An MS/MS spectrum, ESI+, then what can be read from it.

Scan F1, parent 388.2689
55.055,210 C4H7+ | 67.054,335 C5H7+ | 69.070,280 C5H9+ | 79.054,336 C6H7+ | 81.034,228 C5H5O+ | 81.070,403 C6H9+ | 85.028,1000 C4H5O2+ | 91.055,239 C7H7+ | 91.063,132 | 93.070,319 C7H9+ | 95.049,138 C6H7O+ | 95.086,217 C7H11+ | 105.070,197 C8H9+ | 107.086,231 C8H11+ | 109.065,159 C7H9O+ | 117.070,211 C9H9+ | 119.086,150 C9H11+ | 121.102,130 C9H13+ | 131.086,222 C10H11+ | 135.081,131 C9H11O+ | 139.076,138 C8H11O2+ | 147.080,130 C10H11O+ | 149.097,206 C10H13O+ | 177.092,255 C11H13O2+ | 195.102,180 C11H15O3+ | 299.201,139 C20H27O2+ (H11NO4 lost) | 317.212,345 C20H29O3+ (H9NO3 lost) | 335.221,564 C20H31O4+ (2 H2O + NH3 lost)
Call: [M+H]+ of CAR 13:1;O2, C20H37NO6 (rule-based lipid annotation). Only the carbons, unsaturation and extra oxygens of the chain are known. tR 5.7 min.

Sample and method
Species: Mus musculus
Instrument: Q Exactive
Run details: extract: 70% methanol; material: ileum
Dataset: BAAT knockout mouse metabolome
Tags: Mouse, bile acid, BAAT
